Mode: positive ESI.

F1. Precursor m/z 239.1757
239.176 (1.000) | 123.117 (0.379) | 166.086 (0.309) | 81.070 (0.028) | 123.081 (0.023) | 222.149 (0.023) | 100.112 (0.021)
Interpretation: Ion C13H23N2O2+, likely [M+H]+ of C13H22N2O2; structure open. RT = 0.5 min.
Structure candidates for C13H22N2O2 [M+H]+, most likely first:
  1-(2,2,6,6-tetramethylpiperidin-4-yl)pyrrolidine-2,5-dione, CC1(C)CC(N2C(=O)CCC2=O)CC(C)(C)N1: 0.49
  1-(2,2,6,6-tetramethylpiperidin-4-yl)pyrrolidine-2,4-dione, CC1(C)CC(N2CC(=O)CC2=O)CC(C)(C)N1: 0.12
  3-(2,2,6,6-tetramethylpiperidin-4-yl)pyrrolidine-2,5-dione, CC1(C)CC(C2CC(=O)NC2=O)CC(C)(C)N1: 0.04
  none of these: 0.35
Peaks:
  81.070 C6H9+
  100.112 C6H14N+
  123.081 C8H11O+
  123.117 C9H15+
  166.086 C9H12NO2+ loss of C4H11N
  222.149 C13H20NO2+ loss of NH3
  239.176 precursor

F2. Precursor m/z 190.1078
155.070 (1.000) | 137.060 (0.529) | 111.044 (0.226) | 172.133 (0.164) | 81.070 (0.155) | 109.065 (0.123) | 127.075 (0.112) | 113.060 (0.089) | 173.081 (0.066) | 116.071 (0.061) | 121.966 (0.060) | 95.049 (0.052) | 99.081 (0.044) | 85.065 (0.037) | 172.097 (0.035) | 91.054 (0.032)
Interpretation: Ion C8H16NO4+, likely [M+NH4]+ of C8H12O4; structure open. RT = 0.6 min.
Peaks:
  81.070 C6H9+
  95.049 C6H7O+ loss of C2H9NO3
  99.081 C6H11O+ loss of C2H5NO3
  109.065 C7H9O+ loss of CH7NO3
  111.044 C6H7O2+ loss of C2H9NO2
  113.060 C6H9O2+ loss of C2H7NO2
  127.075 C7H11O2+ loss of CH5NO2
  137.060 C8H9O2+ loss of 2 H2O + NH3
  155.070 C8H11O3+ loss of H2O + NH3
  173.081 C8H13O4+ loss of NH3

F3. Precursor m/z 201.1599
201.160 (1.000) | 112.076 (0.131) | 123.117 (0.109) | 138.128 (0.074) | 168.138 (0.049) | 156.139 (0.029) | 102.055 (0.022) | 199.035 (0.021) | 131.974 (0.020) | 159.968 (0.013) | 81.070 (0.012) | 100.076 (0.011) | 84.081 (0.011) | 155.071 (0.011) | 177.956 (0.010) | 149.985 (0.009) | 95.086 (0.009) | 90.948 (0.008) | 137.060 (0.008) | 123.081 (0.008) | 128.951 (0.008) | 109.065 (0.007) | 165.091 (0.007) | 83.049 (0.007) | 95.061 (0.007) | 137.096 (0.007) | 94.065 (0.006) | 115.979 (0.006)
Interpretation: The ion is C10H21N2O2+. RT = 0.6 min.
Peaks:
  81.070 C6H9+
  83.049 C5H7O+
  84.081 C5H10N+
  94.065 C6H8N+
  95.061 C5H7N2+
  95.086 C7H11+
  100.076 C5H10NO+
  102.055 C4H8NO2+ loss of C6H13N
  109.065 C7H9O+ loss of C3H12N2O
  112.076 C6H10NO+ loss of C4H11NO
  123.081 C8H11O+ loss of C2H10N2O
  123.117 C9H15+ loss of CH6N2O2
  137.096 C9H13O+ loss of CH8N2O
  138.128 C9H16N+ loss of CH5NO2
  156.139 C9H18NO+ loss of CH3NO
  201.160 precursor

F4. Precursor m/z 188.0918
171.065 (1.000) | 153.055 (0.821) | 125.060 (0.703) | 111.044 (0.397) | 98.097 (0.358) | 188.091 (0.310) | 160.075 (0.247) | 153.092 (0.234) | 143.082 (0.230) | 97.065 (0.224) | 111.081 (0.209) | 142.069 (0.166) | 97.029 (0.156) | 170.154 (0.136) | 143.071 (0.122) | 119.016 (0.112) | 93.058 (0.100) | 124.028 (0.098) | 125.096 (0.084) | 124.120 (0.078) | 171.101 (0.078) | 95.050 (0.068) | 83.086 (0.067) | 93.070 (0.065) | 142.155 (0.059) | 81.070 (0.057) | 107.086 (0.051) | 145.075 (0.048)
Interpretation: The ion is C8H14NO4+. RT = 0.7 min.
Peaks:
  81.070 C6H9+
  83.086 C6H11+
  93.070 C7H9+ loss of CH5NO4
  95.050 C6H7O+ loss of C2H7NO3
  97.029 C5H5O2+ loss of C3H9NO2
  97.065 C6H9O+ loss of C2H5NO3
  111.044 C6H7O2+ loss of C2H7NO2
  111.081 C7H11O+ loss of CH3NO3
  125.060 C7H9O2+ loss of CH5NO2
  143.071 C7H11O3+ loss of CH3NO
  153.055 C8H9O3+ loss of H2O + NH3
  171.065 C8H11O4+ loss of NH3
  188.091 precursor

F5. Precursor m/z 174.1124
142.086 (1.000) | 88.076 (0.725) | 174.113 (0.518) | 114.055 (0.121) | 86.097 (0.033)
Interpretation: Ion C8H16NO3+, likely [M+H]+ of C8H15NO3; structure open. RT = 0.8 min.
Structure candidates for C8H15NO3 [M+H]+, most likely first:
  3-methoxy-1-morpholin-4-ylpropan-1-one, COCCC(=O)N1CCOCC1: 0.45
  none of these: 0.55
Peaks:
  88.076 C4H10NO+ loss of C4H6O2
  114.055 C5H8NO2+ loss of C3H8O
  142.086 C7H12NO2+ loss of CH4O
  174.113 precursor

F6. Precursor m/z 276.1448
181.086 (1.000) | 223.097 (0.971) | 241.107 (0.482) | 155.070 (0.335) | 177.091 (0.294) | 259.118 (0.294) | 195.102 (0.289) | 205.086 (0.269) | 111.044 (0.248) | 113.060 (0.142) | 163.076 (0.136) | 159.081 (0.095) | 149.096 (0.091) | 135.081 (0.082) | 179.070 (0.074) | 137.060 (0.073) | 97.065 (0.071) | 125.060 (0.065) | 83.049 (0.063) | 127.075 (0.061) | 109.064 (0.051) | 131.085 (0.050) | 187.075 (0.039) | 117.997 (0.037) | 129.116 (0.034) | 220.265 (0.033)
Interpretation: Ion C12H22NO6+, likely [M+NH4]+ of C12H18O6; structure open. RT = 0.8 min.
Peaks:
  83.049 C5H7O+
  97.065 C6H9O+
  109.064 C7H9O+
  111.044 C6H7O2+
  113.060 C6H9O2+
  125.060 C7H9O2+
  127.075 C7H11O2+
  131.085 C10H11+
  135.081 C9H11O+
  137.060 C8H9O2+
  149.096 C10H13O+
  155.070 C8H11O3+
  159.081 C11H11O+
  163.076 C10H11O2+
  177.091 C11H13O2+ loss of CH9NO4
  179.070 C10H11O3+ loss of C2H11NO3
  181.086 C10H13O3+ loss of C2H9NO3
  195.102 C11H15O3+ loss of CH7NO3
  205.086 C12H13O3+ loss of H9NO3
  223.097 C12H15O4+ loss of 2 H2O + NH3
  241.107 C12H17O5+ loss of H2O + NH3
  259.118 C12H19O6+ loss of NH3

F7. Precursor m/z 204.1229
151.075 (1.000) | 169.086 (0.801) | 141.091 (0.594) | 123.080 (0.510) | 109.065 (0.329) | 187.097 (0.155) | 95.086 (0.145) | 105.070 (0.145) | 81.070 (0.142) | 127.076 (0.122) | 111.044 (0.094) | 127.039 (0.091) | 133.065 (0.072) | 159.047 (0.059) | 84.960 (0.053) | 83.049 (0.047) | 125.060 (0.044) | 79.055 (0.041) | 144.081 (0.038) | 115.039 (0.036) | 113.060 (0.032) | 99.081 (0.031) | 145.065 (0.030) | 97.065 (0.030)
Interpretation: Ion C9H18NO4+, likely [M+NH4]+ of C9H14O4; structure open. RT = 0.8 min.
Peaks:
  79.055 C6H7+
  81.070 C6H9+
  83.049 C5H7O+
  95.086 C7H11+
  105.070 C8H9+ loss of CH9NO4
  109.065 C7H9O+ loss of C2H9NO3
  111.044 C6H7O2+ loss of C3H11NO2
  123.080 C8H11O+ loss of CH7NO3
  125.060 C7H9O2+ loss of C2H9NO2
  127.039 C6H7O3+ loss of C3H11NO
  127.076 C7H11O2+ loss of C2H7NO2
  133.065 C9H9O+ loss of H9NO3
  141.091 C8H13O2+ loss of CH5NO2
  151.075 C9H11O2+ loss of 2 H2O + NH3
  169.086 C9H13O3+ loss of H2O + NH3
  187.097 C9H15O4+ loss of NH3

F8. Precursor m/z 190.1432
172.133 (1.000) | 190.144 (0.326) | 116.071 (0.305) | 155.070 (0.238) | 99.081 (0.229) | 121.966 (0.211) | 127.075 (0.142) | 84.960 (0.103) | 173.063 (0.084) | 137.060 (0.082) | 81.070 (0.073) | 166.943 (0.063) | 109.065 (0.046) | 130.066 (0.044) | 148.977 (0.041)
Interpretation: The ion is C9H20NO3+. RT = 0.9 min.
Peaks:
  81.070 C6H9+
  99.081 C6H11O+ loss of C3H9NO2
  109.065 C7H9O+ loss of C2H11NO2
  116.071 C5H10NO2+ loss of C4H10O
  127.075 C7H11O2+ loss of C2H9NO
  172.133 C9H18NO2+ loss of H2O
  190.144 precursor

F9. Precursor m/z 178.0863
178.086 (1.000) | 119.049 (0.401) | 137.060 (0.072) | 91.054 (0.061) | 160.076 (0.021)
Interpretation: The ion is C10H12NO2+. RT = 1.0 min.
Peaks:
  91.054 C7H7+ loss of C3H5NO2
  119.049 C8H7O+ loss of C2H5NO
  137.060 C8H9O2+ loss of C2H3N
  160.076 C10H10NO+ loss of H2O
  178.086 precursor

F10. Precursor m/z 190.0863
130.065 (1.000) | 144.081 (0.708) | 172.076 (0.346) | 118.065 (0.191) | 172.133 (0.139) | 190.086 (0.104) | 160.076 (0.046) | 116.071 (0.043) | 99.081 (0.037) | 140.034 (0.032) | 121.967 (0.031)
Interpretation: Ion C11H12NO2+, likely [M+H]+ of C11H11NO2; structure open. Class: Indoles and derivatives. RT = 1.1 min.
Structure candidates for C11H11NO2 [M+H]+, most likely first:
  2-hydroxy-3-(1H-indol-3-yl)propanal, O=CC(O)Cc1c[nH]c2ccccc12: 0.25
  2-hydroxy-3-(1H-indol-2-yl)propanal, O=CC(O)Cc1cc2ccccc2[nH]1: 0.05
  none of these: 0.70
Peaks:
  118.065 C8H8N+ loss of C3H4O2
  130.065 C9H8N+ loss of C2H4O2
  144.081 C10H10N+ loss of CH2O2
  160.076 C10H10NO+ loss of CH2O
  172.076 C11H10NO+ loss of H2O
  190.086 precursor

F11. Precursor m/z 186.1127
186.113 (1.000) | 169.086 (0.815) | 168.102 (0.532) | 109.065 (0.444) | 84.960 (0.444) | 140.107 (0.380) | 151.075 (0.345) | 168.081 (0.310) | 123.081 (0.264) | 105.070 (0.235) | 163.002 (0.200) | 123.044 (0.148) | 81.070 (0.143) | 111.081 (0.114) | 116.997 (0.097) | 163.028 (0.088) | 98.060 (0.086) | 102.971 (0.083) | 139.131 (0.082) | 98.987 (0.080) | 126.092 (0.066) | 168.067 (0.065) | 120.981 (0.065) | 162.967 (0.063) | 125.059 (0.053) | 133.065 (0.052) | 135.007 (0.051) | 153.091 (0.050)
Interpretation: Ion C9H16NO3+, likely [M+H]+ of C9H15NO3; structure open. RT = 1.2 min.
Peaks:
  81.070 C6H9+
  98.060 C5H8NO+ loss of C4H8O2
  105.070 C8H9+ loss of CH7NO3
  109.065 C7H9O+ loss of C2H7NO2
  111.081 C7H11O+ loss of C2H5NO2
  123.044 C7H7O2+ loss of C2H9NO
  123.081 C8H11O+ loss of CH5NO2
  125.059 C7H9O2+ loss of C2H7NO
  126.092 C7H12NO+ loss of C2H4O2
  133.065 C9H9O+ loss of 2 H2O + NH3
  140.107 C8H14NO+ loss of CH2O2
  151.075 C9H11O2+ loss of H2O + NH3
  168.102 C9H14NO2+ loss of H2O
  169.086 C9H13O3+ loss of NH3
  186.113 precursor

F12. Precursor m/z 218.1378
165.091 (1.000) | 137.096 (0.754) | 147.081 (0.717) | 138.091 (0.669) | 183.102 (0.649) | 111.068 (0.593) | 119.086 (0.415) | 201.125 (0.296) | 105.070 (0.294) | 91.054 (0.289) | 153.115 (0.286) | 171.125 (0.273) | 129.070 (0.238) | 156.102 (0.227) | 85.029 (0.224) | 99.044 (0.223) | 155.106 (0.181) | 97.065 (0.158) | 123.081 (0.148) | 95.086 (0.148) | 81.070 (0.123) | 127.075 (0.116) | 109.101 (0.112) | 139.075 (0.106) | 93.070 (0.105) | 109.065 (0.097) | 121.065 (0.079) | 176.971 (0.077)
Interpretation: The ion is C10H20NO4+. RT = 1.4 min.
Peaks:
  81.070 C6H9+
  85.029 C4H5O2+
  91.054 C7H7+
  93.070 C7H9+
  95.086 C7H11+
  97.065 C6H9O+
  99.044 C5H7O2+
  105.070 C8H9+
  109.065 C7H9O+
  109.101 C8H13+
  119.086 C9H11+ loss of CH9NO4
  121.065 C8H9O+ loss of C2H11NO3
  123.081 C8H11O+ loss of C2H9NO3
  127.075 C7H11O2+ loss of C3H9NO2
  129.070 C10H9+ loss of H11NO4
  137.096 C9H13O+ loss of CH7NO3
  139.075 C8H11O2+ loss of C2H9NO2
  147.081 C10H11O+ loss of H9NO3
  155.106 C9H15O2+ loss of CH5NO2
  156.102 C8H14NO2+ loss of C2H6O2
  165.091 C10H13O2+ loss of 2 H2O + NH3
  183.102 C10H15O3+ loss of H2O + NH3

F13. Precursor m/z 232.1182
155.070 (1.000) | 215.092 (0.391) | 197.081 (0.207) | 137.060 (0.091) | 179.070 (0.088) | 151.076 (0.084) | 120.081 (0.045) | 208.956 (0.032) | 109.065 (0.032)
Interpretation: Ion C10H18NO5+, likely [M+NH4]+ of C10H14O5; structure open. RT = 1.6 min.
Peaks:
  137.060 C8H9O2+ loss of C2H9NO3
  151.076 C9H11O2+ loss of CH7NO3
  155.070 C8H11O3+ loss of C2H7NO2
  179.070 C10H11O3+ loss of 2 H2O + NH3
  197.081 C10H13O4+ loss of H2O + NH3
  215.092 C10H15O5+ loss of NH3

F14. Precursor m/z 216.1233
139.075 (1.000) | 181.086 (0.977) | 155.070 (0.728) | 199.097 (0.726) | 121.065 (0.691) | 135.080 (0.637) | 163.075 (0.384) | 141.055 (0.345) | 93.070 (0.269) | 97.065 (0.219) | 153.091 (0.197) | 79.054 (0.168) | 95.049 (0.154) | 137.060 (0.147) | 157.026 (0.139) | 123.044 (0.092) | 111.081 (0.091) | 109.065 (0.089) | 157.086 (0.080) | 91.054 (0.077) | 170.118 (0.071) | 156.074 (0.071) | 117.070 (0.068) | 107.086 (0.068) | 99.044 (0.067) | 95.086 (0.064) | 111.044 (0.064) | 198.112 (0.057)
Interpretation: The ion is C10H18NO4+. RT = 1.6 min.
Peaks:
  79.054 C6H7+
  91.054 C7H7+
  93.070 C7H9+
  95.049 C6H7O+
  95.086 C7H11+
  97.065 C6H9O+
  99.044 C5H7O2+
  107.086 C8H11+
  109.065 C7H9O+
  111.044 C6H7O2+
  111.081 C7H11O+
  117.070 C9H9+ loss of CH9NO4
  121.065 C8H9O+ loss of C2H9NO3
  123.044 C7H7O2+ loss of C3H11NO2
  135.080 C9H11O+ loss of CH7NO3
  137.060 C8H9O2+ loss of C2H9NO2
  139.075 C8H11O2+ loss of C2H7NO2
  141.055 C7H9O3+ loss of C3H9NO
  153.091 C9H13O2+ loss of CH5NO2
  155.070 C8H11O3+ loss of C2H7NO
  157.086 C8H13O3+ loss of C2H5NO
  163.075 C10H11O2+ loss of 2 H2O + NH3
  170.118 C9H16NO2+ loss of CH2O2
  181.086 C10H13O3+ loss of H2O + NH3
  198.112 C10H16NO3+ loss of H2O
  199.097 C10H15O4+ loss of NH3

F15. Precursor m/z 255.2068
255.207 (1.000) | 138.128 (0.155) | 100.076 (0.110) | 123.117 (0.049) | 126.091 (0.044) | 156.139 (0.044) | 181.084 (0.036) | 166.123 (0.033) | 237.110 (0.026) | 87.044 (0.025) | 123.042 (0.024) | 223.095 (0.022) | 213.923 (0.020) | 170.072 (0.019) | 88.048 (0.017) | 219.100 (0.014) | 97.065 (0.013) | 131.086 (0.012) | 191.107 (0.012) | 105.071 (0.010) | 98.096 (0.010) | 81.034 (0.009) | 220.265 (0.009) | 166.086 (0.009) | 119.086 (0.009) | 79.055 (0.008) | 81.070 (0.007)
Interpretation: The ion is C14H27N2O2+. RT = 1.7 min.
Peaks:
  79.055 C6H7+
  81.034 C5H5O+
  81.070 C6H9+
  87.044 C4H7O2+
  97.065 C6H9O+
  98.096 C6H12N+
  100.076 C5H10NO+
  105.071 C8H9+
  119.086 C9H11+
  123.117 C9H15+
  126.091 C7H12NO+
  131.086 C10H11+
  138.128 C9H16N+
  156.139 C9H18NO+ loss of C5H9NO
  166.123 C10H16NO+ loss of C4H11NO
  255.207 precursor

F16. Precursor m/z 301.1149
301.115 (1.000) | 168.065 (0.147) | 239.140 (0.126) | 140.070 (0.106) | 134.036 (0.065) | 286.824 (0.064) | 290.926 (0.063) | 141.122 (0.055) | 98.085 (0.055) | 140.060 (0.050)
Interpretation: Unassigned. RT = 1.8 min

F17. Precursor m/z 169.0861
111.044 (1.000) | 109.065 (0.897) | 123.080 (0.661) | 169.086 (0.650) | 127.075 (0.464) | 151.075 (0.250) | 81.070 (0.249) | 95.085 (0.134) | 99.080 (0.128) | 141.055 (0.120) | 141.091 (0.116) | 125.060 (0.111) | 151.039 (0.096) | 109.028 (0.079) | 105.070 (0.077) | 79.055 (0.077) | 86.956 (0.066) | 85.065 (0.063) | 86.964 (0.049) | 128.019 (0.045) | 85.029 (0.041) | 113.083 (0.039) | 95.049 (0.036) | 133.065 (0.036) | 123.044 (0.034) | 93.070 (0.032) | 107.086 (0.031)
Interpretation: Ion C9H13O3+, likely [M+H]+ of C9H12O3; structure open. RT = 1.8 min.
Structure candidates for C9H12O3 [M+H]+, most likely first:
  3-methyl-2-(3-oxobutyl)-2H-furan-5-one, CC(=O)CCC1OC(=O)C=C1C: 0.22
  3,5-dimethyl-5-(2-oxopropyl)furan-2-one, CC(=O)CC1(C)C=C(C)C(=O)O1: 0.04
  8-oxaspiro[4.5]decane-7,9-dione, O=C1CC2(CCCC2)CC(=O)O1: 0.03
  none of these: 0.71
Peaks:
  79.055 C6H7+ loss of C3H6O3
  81.070 C6H9+ loss of C3H4O3
  85.029 C4H5O2+ loss of C5H8O
  85.065 C5H9O+ loss of C4H4O2
  95.085 C7H11+ loss of C2H2O3
  99.080 C6H11O+ loss of C3H2O2
  105.070 C8H9+ loss of CH2O2 + H2O
  109.028 C6H5O2+ loss of C3H8O
  109.065 C7H9O+ loss of C2H4O2
  111.044 C6H7O2+ loss of C3H6O
  123.080 C8H11O+ loss of CH2O2
  125.060 C7H9O2+ loss of C2H4O
  127.075 C7H11O2+ loss of C2H2O
  141.055 C7H9O3+ loss of C2H4
  141.091 C8H13O2+ loss of CO
  151.075 C9H11O2+ loss of H2O
  169.086 precursor

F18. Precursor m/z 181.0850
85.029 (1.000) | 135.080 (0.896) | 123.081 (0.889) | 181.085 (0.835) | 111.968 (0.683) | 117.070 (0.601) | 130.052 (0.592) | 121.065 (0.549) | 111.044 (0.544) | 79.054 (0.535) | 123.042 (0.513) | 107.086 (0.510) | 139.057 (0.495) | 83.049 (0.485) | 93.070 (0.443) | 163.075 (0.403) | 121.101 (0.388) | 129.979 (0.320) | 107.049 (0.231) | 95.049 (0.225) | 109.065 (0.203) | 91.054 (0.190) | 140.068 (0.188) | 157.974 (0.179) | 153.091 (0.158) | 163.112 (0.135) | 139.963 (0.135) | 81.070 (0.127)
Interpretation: The ion is C10H13O3+. RT = 1.8 min.
Peaks:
  79.054 C6H7+
  81.070 C6H9+
  83.049 C5H7O+ loss of C5H6O2
  85.029 C4H5O2+ loss of C6H8O
  91.054 C7H7+ loss of C3H6O3
  93.070 C7H9+ loss of C3H4O3
  95.049 C6H7O+ loss of C4H6O2
  107.049 C7H7O+ loss of C3H6O2
  107.086 C8H11+ loss of C2H2O3
  109.065 C7H9O+ loss of C3H4O2
  111.044 C6H7O2+ loss of C4H6O
  117.070 C9H9+ loss of CH2O2 + H2O
  121.065 C8H9O+ loss of C2H4O2
  123.081 C8H11O+ loss of C2H2O2
  135.080 C9H11O+ loss of CH2O2
  153.091 C9H13O2+ loss of CO
  163.075 C10H11O2+ loss of H2O
  181.085 precursor

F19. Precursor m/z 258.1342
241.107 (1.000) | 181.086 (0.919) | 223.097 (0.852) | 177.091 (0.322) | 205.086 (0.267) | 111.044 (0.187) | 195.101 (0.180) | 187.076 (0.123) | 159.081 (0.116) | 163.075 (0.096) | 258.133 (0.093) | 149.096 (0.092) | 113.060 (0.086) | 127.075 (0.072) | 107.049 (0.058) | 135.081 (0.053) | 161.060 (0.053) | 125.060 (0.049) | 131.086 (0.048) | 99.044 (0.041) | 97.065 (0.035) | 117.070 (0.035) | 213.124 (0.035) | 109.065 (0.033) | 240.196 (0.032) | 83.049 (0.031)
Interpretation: Ion C12H20NO5+, likely [M+NH4]+ of C12H16O5; structure open. RT = 1.8 min.
Peaks:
  99.044 C5H7O2+
  107.049 C7H7O+
  111.044 C6H7O2+
  113.060 C6H9O2+
  125.060 C7H9O2+
  127.075 C7H11O2+
  131.086 C10H11+
  135.081 C9H11O+
  149.096 C10H13O+
  159.081 C11H11O+ loss of CH9NO4
  161.060 C10H9O2+ loss of C2H11NO3
  163.075 C10H11O2+ loss of C2H9NO3
  177.091 C11H13O2+ loss of CH7NO3
  181.086 C10H13O3+ loss of C2H7NO2
  187.076 C12H11O2+ loss of H9NO3
  195.101 C11H15O3+ loss of CH5NO2
  205.086 C12H13O3+ loss of 2 H2O + NH3
  223.097 C12H15O4+ loss of H2O + NH3
  241.107 C12H17O5+ loss of NH3
  258.133 precursor

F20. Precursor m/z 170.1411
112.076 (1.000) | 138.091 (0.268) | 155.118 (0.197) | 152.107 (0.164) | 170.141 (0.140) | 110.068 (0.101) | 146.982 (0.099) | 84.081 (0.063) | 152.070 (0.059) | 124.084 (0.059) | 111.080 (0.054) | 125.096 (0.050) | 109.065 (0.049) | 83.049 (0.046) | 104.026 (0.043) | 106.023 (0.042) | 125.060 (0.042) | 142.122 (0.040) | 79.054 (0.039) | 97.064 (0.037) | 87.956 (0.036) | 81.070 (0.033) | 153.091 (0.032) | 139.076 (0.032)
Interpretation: No annotation. RT = 1.9 min

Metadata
Organism or sample type: Marinobacter
Mass spectrometer: Q Exactive
Study design: Small molecules were examined in the inhibitory zone of Marinobacter cultures. Cultures appear to be grown with and without 3 mM iron, with A and B series replicates, and compared by LC-MS/MS.
Preparation in this study: C18 reversed-phase UHPLC on a Thermo Q Exactive, positive polarity data-dependent MS/MS.
Study: Bacterial inhibitory zone exp 20190118
